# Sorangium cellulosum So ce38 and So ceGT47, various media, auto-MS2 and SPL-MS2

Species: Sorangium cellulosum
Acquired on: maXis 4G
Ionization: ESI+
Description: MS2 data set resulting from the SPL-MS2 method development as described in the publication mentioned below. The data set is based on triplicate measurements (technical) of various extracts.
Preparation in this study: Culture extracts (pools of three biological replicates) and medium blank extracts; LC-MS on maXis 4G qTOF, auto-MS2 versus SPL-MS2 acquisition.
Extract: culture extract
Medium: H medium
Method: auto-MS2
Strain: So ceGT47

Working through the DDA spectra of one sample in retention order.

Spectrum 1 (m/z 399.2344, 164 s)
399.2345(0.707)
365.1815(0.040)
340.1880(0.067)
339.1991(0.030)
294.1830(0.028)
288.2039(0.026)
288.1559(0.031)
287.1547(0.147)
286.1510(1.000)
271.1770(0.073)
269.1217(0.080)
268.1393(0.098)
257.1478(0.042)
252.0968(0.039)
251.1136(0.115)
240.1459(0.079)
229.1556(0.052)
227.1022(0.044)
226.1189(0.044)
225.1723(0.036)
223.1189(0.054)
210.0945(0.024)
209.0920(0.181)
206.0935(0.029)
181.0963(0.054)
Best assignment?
C17H31N6O5+; most likely C17H30N6O5 as [M+H]+. No structure assigned. (p = 0.94).
Assigned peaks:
- 399.2345 C17H31N6O5+ precursor
- 340.1880 C16H26N3O5+
- 286.1510 C11H20N5O4+
- 271.1770 C12H23N4O3+
- 268.1393 C11H18N5O3+
- 251.1136 C11H15N4O3+
- 240.1459 C10H18N5O2+
- 229.1556 C11H21N2O3+
- 227.1022 C10H15N2O4+
- 226.1189 C10H16N3O3+
- 223.1189 C10H15N4O2+
- 209.0920 C10H13N2O3+
- 181.0963 C9H13N2O2+

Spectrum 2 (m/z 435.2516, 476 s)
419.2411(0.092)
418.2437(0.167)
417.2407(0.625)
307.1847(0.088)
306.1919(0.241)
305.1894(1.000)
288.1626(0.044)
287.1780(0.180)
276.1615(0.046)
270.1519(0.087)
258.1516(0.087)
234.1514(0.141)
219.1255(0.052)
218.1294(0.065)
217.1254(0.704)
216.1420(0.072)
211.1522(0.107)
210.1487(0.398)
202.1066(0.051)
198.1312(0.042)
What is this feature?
C20H39N2O6S+; most likely C20H38N2O6S as [M+H]+. No structure assigned. (p = 0.97).
Assigned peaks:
- 417.2407 C20H37N2O5S+
- 305.1894 C14H29N2O3S+
- 288.1626 C14H26NO3S+
- 287.1780 C14H27N2O2S+
- 276.1615 C13H26NO3S+
- 270.1519 C14H24NO2S+
- 258.1516 C13H24NO2S+
- 234.1514 C11H24NO2S+
- 217.1254 C11H21O2S+
- 216.1420 C11H22NOS+
- 210.1487 C12H20NO2+
- 202.1066 C9H16NO4+
- 198.1312 C11H20NS+

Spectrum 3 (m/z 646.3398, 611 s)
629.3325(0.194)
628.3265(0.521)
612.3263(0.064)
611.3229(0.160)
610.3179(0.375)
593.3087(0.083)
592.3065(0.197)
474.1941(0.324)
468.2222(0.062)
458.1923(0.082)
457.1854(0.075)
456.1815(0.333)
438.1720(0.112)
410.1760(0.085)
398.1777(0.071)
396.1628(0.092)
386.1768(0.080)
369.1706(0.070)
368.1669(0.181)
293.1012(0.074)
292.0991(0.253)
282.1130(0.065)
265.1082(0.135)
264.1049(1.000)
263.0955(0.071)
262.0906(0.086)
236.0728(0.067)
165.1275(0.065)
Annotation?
C35H52NO8S+; most likely C35H51NO8S as [M+H]+. No structure assigned. (p = 0.94).
Assigned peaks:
- 628.3265 C35H50NO7S+
- 610.3179 C35H48NO6S+
- 592.3065 C35H46NO5S+
- 474.1941 C25H32NO6S+
- 468.2222 C27H34NO4S+
- 438.1720 C22H30O7S+•
- 398.1777 C23H28NO3S+
- 386.1768 C22H28NO3S+
- 368.1669 C22H26NO2S+
- 292.0991 C15H18NO3S+
- 282.1130 C17H16NO3+
- 264.1049 C14H18NO2S+
- 263.0955 C11H19O5S+
- 236.0728 C12H14NO2S+
- 165.1275 C11H17O+

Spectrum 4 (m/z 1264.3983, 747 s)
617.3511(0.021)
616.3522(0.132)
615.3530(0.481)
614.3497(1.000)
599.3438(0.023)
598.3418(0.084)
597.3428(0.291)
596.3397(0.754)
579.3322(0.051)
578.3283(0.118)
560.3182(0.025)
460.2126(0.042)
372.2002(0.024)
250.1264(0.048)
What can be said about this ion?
Unassigned.

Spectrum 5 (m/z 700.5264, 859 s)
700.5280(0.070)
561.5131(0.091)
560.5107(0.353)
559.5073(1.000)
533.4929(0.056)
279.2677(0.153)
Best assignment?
Ion formula C39H75NO7P+; adduct and structure open. Class: Glycerophospholipids. (p = 0.98).
Assigned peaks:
- 700.5280 C39H75NO7P+ precursor
- 559.5073 C37H67O3+
- 533.4929 C35H65O3+
- 279.2677 C19H35O+

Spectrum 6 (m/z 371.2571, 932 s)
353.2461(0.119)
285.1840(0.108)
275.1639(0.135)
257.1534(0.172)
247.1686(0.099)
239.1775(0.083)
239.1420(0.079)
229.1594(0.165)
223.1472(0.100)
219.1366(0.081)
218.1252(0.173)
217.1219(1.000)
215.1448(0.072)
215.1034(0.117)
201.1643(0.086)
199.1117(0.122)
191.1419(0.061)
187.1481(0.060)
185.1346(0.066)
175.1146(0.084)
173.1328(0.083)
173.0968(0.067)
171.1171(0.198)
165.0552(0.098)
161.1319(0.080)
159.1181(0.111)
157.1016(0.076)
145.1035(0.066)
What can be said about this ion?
Ion formula C24H35O3+; adduct and structure open. (p = 0.94).
Assigned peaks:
- 353.2461 C24H33O2+
- 285.1840 C19H25O2+
- 275.1639 C17H23O3+
- 257.1534 C17H21O2+
- 247.1686 C16H23O2+
- 239.1775 C18H23+
- 239.1420 C17H19O+
- 229.1594 C16H21O+
- 223.1472 C17H19+
- 219.1366 C14H19O2+
- 217.1219 C14H17O2+
- 201.1643 C15H21+
- 199.1117 C14H15O+
- 191.1419 C13H19O+
- 187.1481 C14H19+
- 173.1328 C13H17+
- 173.0968 C12H13O+
- 171.1171 C13H15+
- 165.0552 C9H9O3+
- 161.1319 C12H17+
- 157.1016 C12H13+

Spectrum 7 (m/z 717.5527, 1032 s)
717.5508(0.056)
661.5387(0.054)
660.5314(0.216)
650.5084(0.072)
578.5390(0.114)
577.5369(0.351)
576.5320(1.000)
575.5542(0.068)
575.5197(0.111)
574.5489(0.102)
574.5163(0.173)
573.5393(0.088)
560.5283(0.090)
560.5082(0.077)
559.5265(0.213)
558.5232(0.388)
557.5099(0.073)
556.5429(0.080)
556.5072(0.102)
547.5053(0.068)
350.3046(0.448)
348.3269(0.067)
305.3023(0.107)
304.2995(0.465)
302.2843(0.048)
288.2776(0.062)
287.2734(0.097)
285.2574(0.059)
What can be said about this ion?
C39H78N2O7P+; most likely C39H77N2O7P as [M+H]+. No structure assigned. Class: Organic phosphoric acids and derivatives. (p = 0.98).
Assigned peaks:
- 717.5508 C39H78N2O7P+ precursor
- 660.5314 C37H75NO6P+
- 650.5084 C35H73NO7P+
- 576.5320 C37H70NO3+
- 558.5232 C37H68NO2+
- 556.5429 C38H70NO+
- 556.5072 C37H66NO2+
- 350.3046 C22H40NO2+
- 348.3269 C23H42NO+
- 304.2995 C21H38N+
- 302.2843 C21H36N+
- 287.2734 C21H35+
- 285.2574 C21H33+

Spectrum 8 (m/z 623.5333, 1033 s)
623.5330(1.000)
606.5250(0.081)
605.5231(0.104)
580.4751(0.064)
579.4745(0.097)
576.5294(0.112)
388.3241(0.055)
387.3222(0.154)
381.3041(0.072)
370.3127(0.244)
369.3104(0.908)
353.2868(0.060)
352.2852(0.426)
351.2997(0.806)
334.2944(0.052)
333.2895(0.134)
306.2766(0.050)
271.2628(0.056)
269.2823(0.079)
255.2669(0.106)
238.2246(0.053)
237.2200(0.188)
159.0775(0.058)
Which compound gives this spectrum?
Best ion formula, uncertain: C37H71N2O5+. (p = 0.83).
Assigned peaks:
- 623.5330 C37H71N2O5+ precursor
- 605.5231 C37H69N2O4+
- 579.4745 C34H63N2O5+
- 387.3222 C21H43N2O4+
- 369.3104 C21H41N2O3+
- 352.2852 C21H38NO3+
- 351.2997 C21H39N2O2+
- 333.2895 C21H37N2O+
- 271.2628 C17H35O2+
- 269.2823 C18H37O+
- 255.2669 C17H35O+
- 237.2200 C16H29O+
- 159.0775 C6H11N2O3+
Ranked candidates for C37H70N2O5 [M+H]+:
- CCCCCCC=CCCCCCCCC(=O)OC(CCCCCCCC)CCCCCCC(=O)NC(CCCN)C(=O)O: 19%
- not listed: 81%

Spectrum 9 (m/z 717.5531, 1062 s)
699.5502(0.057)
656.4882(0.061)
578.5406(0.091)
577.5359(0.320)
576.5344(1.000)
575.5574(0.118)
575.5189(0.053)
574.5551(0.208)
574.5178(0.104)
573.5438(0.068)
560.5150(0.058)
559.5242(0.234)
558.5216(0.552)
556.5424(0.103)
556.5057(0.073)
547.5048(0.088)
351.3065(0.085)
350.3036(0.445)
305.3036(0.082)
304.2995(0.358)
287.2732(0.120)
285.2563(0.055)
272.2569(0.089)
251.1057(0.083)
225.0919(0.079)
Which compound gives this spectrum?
C39H78N2O7P+; most likely C39H77N2O7P as [M+H]+. No structure assigned. (p = 0.98).
Assigned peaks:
- 576.5344 C37H70NO3+
- 574.5551 C38H72NO2+
- 574.5178 C37H68NO3+
- 560.5150 C33H71NO3P+
- 350.3036 C22H40NO2+
- 304.2995 C21H38N+
- 287.2732 C21H35+
- 285.2563 C21H33+
- 272.2569 C16H34NO2+
- 225.0919 C15H13O2+

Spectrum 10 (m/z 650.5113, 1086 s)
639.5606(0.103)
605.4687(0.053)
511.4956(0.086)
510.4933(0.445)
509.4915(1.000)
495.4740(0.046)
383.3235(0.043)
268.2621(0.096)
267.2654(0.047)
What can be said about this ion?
Ion formula C35H73NO7P+; adduct and structure open. (p = 0.99).
Assigned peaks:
- 509.4915 C33H65O3+
- 495.4740 C32H63O3+
- 268.2621 C17H34NO+

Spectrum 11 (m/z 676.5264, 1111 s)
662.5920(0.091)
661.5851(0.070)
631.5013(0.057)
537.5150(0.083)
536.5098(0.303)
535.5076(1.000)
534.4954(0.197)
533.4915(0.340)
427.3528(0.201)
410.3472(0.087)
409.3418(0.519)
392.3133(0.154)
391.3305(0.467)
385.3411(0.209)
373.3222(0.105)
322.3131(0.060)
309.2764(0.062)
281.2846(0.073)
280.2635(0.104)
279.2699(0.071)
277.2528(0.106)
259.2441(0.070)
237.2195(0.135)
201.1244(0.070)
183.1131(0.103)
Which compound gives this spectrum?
C37H75NO7P+; most likely C37H74NO7P as [M+H]+. No structure assigned. (p = 0.93).
Assigned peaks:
- 631.5013 C36H72O6P+
- 535.5076 C35H67O3+
- 533.4915 C35H65O3+
- 409.3418 C22H50O4P+
- 391.3305 C22H48O3P+
- 309.2764 C20H37O2+
- 281.2846 C19H37O+
- 280.2635 C18H34NO+
- 279.2699 C19H35O+
- 277.2528 C19H33O+
- 237.2195 C16H29O+
- 183.1131 C7H20O3P+

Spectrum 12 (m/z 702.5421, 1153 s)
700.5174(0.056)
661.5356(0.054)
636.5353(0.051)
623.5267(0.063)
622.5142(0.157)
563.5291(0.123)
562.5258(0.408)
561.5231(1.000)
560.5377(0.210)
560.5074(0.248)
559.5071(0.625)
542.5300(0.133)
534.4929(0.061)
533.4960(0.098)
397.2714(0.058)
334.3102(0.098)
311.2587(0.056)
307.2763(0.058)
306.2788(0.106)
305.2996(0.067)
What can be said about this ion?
C39H77NO7P+; most likely C39H76NO7P as [M+H]+. No structure assigned. Class: Glycerophospholipids. (p = 0.95).
Assigned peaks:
- 636.5353 C35H75NO6P+
- 622.5142 C34H73NO6P+
- 561.5231 C37H69O3+
- 560.5377 C37H70NO2+
- 559.5071 C37H67O3+
- 542.5300 C37H68NO+
- 397.2714 C19H42O6P+
- 334.3102 C22H40NO+
- 311.2587 C19H35O3+
- 306.2788 C20H36NO+

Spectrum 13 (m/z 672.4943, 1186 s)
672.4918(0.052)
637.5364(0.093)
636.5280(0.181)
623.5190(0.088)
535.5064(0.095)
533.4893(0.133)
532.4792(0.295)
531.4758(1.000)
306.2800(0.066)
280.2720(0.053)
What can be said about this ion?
Ion formula C37H71NO7P+; adduct and structure open. (p = 0.98).
Assigned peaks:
- 672.4918 C37H71NO7P+ precursor
- 535.5064 C35H67O3+
- 533.4893 C35H65O3+
- 531.4758 C35H63O3+
- 306.2800 C20H36NO+
